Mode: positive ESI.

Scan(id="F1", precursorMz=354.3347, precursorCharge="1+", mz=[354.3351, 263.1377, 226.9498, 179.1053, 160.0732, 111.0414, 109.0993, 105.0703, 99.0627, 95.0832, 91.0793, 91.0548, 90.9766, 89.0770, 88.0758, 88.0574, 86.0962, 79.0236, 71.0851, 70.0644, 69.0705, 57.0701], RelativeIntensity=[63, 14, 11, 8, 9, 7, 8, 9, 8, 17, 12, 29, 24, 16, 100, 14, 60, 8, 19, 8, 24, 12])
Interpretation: Fragments: 91.0548 C7H7+, 88.0758 C4H10NO+, 86.0962 C5H12N+, 71.0851 C5H11+, 69.0705 C5H9+, 57.0701 C4H9+. Ion formula C22H44NO2+; adduct and structure open. Elutes at 14.0 min.

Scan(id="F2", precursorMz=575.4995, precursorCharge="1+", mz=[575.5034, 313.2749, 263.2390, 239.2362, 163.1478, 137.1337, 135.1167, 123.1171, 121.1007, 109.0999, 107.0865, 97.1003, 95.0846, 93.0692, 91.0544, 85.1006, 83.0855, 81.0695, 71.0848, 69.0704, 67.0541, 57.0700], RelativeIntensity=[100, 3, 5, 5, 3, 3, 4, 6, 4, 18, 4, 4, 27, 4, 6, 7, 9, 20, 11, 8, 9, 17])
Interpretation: Fragment formulas: 95.0846 C7H11+, 81.0695 C6H9+. Ion C37H67O4+, likely [M+H-H2O]+ of C37H68O5; structure open. Elutes at 16.7 min.

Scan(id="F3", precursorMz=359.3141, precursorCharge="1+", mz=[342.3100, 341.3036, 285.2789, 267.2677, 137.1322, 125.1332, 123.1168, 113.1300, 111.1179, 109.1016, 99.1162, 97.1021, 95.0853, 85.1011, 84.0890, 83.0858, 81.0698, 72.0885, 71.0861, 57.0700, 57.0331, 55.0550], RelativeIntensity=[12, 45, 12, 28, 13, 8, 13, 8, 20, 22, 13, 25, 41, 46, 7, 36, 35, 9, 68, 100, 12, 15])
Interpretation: Fragment formulas: 341.3036 C21H41O3+, 85.1011 C6H13+, 71.0861 C5H11+, 57.0700 C4H9+. Ion C21H43O4+, likely [M+H]+ of C21H42O4; structure open. Elutes at 13.6 min.

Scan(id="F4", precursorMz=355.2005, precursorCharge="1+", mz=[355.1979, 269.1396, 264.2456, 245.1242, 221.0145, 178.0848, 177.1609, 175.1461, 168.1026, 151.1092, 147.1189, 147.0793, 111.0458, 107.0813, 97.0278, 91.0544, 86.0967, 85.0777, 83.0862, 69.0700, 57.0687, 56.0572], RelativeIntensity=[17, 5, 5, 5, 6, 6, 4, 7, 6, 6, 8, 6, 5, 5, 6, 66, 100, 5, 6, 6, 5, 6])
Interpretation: Ion formula C21H27N2O3+; adduct and structure open. Elutes at 15.8 min.

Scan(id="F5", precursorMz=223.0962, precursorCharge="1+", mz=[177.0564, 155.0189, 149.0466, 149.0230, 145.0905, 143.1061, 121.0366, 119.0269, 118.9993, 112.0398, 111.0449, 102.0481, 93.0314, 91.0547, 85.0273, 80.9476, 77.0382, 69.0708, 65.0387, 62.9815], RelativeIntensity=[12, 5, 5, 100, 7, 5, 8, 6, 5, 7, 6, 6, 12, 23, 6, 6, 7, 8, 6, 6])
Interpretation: Fragments: 149.0230 C8H5O3+, 91.0547 C7H7+, 85.0273 C4H5O2+, 77.0382 C6H5+. Ion C12H15O4+, likely [M+H]+ of C12H14O4; structure open. Elutes at 3.7 min.
Ranked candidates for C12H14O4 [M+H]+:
Diethyl phthalate, CCOC(=O)c1ccccc1C(=O)OCC: 26%
Monobutyl phthalate, CCCCOC(=O)c1ccccc1C(=O)O: 6%
something else: 68%

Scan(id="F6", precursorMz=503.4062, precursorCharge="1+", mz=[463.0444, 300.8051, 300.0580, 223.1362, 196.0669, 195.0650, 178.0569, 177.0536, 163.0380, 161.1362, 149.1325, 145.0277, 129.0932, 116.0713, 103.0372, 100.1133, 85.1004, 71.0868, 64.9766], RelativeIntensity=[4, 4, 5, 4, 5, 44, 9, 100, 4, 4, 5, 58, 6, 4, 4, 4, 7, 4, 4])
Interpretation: Fragments: 195.0650 C10H11O4+, 177.0536 C10H9O3+, 145.0277 C9H5O2+, 85.1004 C6H13+. Ion formula C32H55O4+; adduct and structure open. Likely class: Cinnamic acids and derivatives. Elutes at 17.4 min.

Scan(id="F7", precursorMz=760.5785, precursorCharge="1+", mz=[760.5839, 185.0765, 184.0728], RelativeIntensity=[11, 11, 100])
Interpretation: Fragments are those of a phosphatidylcholine. Mass fits PC 34:1, C42H82NO8P, as [M+H]+. Elutes at 16.8 min.

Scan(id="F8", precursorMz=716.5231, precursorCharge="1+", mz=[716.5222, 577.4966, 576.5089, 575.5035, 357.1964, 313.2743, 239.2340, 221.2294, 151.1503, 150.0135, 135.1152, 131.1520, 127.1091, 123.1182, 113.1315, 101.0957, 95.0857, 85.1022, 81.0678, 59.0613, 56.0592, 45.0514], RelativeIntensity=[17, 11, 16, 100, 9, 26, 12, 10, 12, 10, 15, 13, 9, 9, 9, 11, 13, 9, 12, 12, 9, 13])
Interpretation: Fragment formulas: 575.5035 C37H67O4+, 313.2743 C19H37O3+, 113.1315 C8H17+, 101.0957 C6H13O+, 95.0857 C7H11+. Level 3: PE 34:2 | C39H74NO8P | [M+H]+. Elutes at 16.1 min.

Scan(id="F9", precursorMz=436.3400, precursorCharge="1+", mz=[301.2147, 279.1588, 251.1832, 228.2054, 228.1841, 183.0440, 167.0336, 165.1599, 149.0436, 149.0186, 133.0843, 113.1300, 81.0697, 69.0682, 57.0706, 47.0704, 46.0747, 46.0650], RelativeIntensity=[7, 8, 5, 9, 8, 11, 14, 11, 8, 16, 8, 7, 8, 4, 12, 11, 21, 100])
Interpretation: Ion formula C26H46NO4+; adduct and structure open. Likely class: Benzene and substituted derivatives. Elutes at 14.2 min.

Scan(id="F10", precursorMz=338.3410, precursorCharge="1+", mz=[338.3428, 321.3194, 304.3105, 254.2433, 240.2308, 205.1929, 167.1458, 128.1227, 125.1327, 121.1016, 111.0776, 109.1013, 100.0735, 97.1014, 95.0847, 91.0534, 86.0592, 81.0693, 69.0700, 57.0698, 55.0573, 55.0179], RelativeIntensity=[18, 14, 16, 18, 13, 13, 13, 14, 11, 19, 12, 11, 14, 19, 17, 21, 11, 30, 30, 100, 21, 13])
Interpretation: Assigned ions: 91.0534 C7H7+, 81.0693 C6H9+, 69.0700 C5H9+, 57.0698 C4H9+. Ion formula C22H44NO+; adduct and structure open. Elutes at 15.0 min.

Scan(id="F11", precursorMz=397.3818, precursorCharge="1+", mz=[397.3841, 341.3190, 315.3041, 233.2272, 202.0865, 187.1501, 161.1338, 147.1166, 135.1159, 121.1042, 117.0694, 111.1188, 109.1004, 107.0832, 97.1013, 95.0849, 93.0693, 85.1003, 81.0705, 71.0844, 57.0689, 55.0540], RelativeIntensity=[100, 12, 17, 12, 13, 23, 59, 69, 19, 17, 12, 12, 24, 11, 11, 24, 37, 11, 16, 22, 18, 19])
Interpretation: Fragments: 147.1166 C11H15+, 135.1159 C10H15+, 109.1004 C8H13+, 95.0849 C7H11+, 93.0693 C7H9+, 71.0844 C5H11+. Ion formula C29H49+; adduct and structure open. Elutes at 17.0 min.

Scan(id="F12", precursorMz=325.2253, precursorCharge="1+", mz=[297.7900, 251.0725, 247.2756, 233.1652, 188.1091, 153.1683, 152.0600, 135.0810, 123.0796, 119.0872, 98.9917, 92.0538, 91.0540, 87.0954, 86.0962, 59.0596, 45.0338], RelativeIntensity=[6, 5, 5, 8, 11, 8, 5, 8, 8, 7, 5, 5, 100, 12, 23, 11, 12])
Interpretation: Fragments: 91.0540 C7H7+, 86.0962 C5H12N+. Ion formula C21H29N2O+; adduct and structure open. Elutes at 7.0 min.

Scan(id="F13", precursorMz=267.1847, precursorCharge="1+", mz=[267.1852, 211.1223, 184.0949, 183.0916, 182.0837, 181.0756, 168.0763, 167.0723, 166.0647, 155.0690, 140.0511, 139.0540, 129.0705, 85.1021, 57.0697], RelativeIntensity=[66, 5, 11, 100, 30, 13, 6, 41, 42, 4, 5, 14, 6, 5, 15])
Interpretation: Peaks explained: 183.0916 C12H11N2+, 166.0647 C12H8N+, 139.0540 C11H7+, 57.0697 C4H9+. Ion C18H23N2+, likely [M+H]+ of C18H22N2; structure open. Elutes at 5.3 min.

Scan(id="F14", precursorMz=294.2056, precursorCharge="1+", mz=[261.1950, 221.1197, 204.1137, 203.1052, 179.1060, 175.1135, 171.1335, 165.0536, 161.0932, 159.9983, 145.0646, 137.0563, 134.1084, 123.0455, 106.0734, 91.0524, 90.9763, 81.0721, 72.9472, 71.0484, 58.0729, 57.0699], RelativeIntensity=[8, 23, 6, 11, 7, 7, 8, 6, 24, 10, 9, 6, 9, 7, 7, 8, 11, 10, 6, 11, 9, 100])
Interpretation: Fragment formulas: 145.0646 C10H9O+, 71.0484 C4H7O+, 57.0699 C4H9+. Ion formula C17H28NO3+; adduct and structure open. Elutes at 5.4 min.

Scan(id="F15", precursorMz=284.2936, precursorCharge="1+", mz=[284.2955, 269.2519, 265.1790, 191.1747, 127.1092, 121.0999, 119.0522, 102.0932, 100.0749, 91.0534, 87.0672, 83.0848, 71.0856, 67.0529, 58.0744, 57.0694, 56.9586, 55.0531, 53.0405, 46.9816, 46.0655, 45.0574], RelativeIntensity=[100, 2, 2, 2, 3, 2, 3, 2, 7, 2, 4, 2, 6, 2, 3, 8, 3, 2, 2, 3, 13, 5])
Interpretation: Assigned ions: 100.0749 C5H10NO+, 57.0694 C4H9+, 46.0655 C2H8N+. Ion formula C18H38NO+; adduct and structure open. Elutes at 13.4 min.
Ranked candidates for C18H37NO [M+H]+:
1-deoxy-3-dehydrosphinganine, CCCCCCCCCCCCCCCC(=O)C(C)N: 6%
N-ethylpalmitamide, CCCCCCCCCCCCCCCC(=O)NCC: 6%
something else: 88%

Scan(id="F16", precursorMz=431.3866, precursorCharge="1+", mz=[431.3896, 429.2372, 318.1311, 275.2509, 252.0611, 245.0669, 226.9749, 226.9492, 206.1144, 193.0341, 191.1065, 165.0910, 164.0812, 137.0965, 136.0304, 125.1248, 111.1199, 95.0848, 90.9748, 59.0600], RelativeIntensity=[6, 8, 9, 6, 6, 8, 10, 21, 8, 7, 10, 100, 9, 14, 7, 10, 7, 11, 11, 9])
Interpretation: Assigned ions: 165.0910 C10H13O2+, 137.0965 C9H13O+. Ion formula C29H51O2+; adduct and structure open. Elutes at 16.9 min.

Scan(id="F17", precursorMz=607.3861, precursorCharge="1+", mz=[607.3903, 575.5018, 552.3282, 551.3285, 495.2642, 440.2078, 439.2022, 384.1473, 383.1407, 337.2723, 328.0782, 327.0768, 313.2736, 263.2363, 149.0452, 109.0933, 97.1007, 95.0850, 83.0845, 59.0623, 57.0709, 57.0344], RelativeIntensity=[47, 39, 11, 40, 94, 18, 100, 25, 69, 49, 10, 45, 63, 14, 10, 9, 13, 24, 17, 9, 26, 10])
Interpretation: Main product ions: 551.3285 C34H48O4P+, 495.2642 C30H40O4P+, 439.2022 C26H32O4P+, 383.1407 C22H24O4P+, 327.0768 C18H16O4P+, 95.0850 C7H11+. Ion C38H56O4P+, likely [M+H]+ of C38H55O4P; structure open. Elutes at 17.7 min.
Ranked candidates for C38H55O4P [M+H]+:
CC(C)(C)c1ccc(OP(=O)(Oc2ccc(C(C)(C)C)cc2C(C)(C)C)Oc2ccc(C(C)(C)C)cc2C(C)(C)C)cc1 (in silico): 12%
(2-tert-butylphenyl) bis(2,4-ditert-butylphenyl) phosphate, CC(C)(C)c1ccc(OP(=O)(Oc2ccccc2C(C)(C)C)Oc2ccc(C(C)(C)C)cc2C(C)(C)C)c(C(C)(C)C)c1: 3%
something else: 85%

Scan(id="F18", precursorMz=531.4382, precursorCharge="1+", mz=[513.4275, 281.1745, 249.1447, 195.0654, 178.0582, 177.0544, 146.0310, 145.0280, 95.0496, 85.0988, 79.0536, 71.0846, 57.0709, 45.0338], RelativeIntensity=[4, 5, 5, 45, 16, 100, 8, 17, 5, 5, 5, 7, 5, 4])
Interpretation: Main product ions: 195.0654 C10H11O4+, 177.0544 C10H9O3+, 145.0280 C9H5O2+. Ion formula C34H59O4+; adduct and structure open. Likely class: Cinnamic acids and derivatives. Elutes at 18.1 min.

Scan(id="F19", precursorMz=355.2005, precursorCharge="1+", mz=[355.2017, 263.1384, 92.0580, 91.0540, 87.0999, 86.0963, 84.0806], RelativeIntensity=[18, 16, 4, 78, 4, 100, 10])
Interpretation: Level 4: C21H27N2O3+. Elutes at 27.5 min.

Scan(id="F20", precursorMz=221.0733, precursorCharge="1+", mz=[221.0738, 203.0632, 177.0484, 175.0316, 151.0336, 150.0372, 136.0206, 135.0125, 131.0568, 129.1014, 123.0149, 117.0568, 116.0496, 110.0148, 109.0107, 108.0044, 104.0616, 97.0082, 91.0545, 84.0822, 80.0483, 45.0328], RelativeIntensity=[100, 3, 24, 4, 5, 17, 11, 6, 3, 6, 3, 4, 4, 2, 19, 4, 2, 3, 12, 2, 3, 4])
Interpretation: Fragments: 177.0484 C9H9N2S+, 175.0316 C9H7N2S+, 150.0372 C8H8NS+, 136.0206 C7H6NS+, 109.0107 C6H5S+, 91.0545 C7H7+. C11H12N2OS, [M+H]+: 2-(4-Morpholinyl)benzothiazole or an isomer (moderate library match). c1ccc2sc(N3CCOCC3)nc2c1. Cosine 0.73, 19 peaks. Elutes at 3.5 min.

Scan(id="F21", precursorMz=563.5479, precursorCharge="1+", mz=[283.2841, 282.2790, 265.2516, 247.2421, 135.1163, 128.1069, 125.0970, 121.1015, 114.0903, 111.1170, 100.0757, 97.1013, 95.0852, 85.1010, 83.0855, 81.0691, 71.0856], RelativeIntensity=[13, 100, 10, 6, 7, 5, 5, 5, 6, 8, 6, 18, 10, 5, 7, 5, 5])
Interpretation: Assigned ions: 282.2790 C18H36NO+, 97.1013 C7H13+. Ion formula C36H71N2O2+; adduct and structure open. Elutes at 12.6 min.

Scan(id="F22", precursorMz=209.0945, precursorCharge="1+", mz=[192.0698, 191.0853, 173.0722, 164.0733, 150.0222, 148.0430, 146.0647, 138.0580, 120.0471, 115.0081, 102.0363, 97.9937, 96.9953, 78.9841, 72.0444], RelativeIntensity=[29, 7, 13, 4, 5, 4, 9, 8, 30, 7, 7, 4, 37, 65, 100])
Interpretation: Peaks explained: 96.9953 CH5O3S+, 78.9841 CH3O2S+, 72.0444 C3H6NO+. Ion C7H17N2O3S+, likely [M+H]+ of C7H16N2O3S; structure open. Elutes at 27.7 min.

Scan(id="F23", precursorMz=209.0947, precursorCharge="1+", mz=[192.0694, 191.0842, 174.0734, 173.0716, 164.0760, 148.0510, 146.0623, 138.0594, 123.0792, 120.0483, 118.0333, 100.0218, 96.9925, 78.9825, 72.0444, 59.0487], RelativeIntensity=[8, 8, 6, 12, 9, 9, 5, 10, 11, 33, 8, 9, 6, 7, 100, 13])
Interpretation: Main product ions: 120.0483 C4H10NOS+, 100.0218 C4H6NS+, 72.0444 C3H6NO+, 59.0487 C3H7O+. Ion C7H17N2O3S+, likely [M+H]+ of C7H16N2O3S; structure open. Elutes at 28.5 min.

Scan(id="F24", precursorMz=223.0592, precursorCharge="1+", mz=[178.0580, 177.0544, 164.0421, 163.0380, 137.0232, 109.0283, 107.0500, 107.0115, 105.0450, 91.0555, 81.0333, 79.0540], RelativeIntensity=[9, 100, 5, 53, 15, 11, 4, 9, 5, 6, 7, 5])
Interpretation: Peaks explained: 177.0544 C10H9O3+, 163.0380 C9H7O3+, 137.0232 C7H5O3+. Ion C11H11O5+, likely [M+H]+ of C11H10O5; structure open. Elutes at 3.1 min.

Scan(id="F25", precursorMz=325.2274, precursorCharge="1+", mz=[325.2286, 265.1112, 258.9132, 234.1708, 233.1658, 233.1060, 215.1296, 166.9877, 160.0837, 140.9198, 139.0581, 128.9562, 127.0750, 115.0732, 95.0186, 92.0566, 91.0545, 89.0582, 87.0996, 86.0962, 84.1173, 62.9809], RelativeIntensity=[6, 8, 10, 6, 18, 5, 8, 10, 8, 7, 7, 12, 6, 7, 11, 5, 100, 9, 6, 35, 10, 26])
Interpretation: Assigned ions: 91.0545 C7H7+, 86.0962 C5H12N+. Ion formula C21H29N2O+; adduct and structure open. Elutes at 27.9 min.

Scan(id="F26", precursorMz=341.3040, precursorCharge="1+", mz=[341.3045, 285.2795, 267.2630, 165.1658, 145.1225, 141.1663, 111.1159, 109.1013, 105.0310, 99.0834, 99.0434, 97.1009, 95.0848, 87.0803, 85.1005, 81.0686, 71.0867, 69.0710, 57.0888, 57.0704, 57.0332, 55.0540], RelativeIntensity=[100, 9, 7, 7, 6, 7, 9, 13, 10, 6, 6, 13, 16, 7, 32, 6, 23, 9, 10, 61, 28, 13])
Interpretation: Assigned ions: 85.1005 C6H13+, 57.0704 C4H9+, 57.0332 C3H5O+. Ion formula C21H41O3+; adduct and structure open. Elutes at 13.6 min.

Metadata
Organism: Nepenthes x ventrata
Mass spectrometer: Bruker Daltonics maXis series
Preparation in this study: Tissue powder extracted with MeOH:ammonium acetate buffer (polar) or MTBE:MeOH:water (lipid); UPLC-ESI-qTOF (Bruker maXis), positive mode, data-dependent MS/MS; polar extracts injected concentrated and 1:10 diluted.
Run details: extract: non-polar (MTBE); treatment: fed Drosophila melanogaster; method: diluted 1:10 injection, positive mode; material: pitcher tissue; time: 72 h
Dataset: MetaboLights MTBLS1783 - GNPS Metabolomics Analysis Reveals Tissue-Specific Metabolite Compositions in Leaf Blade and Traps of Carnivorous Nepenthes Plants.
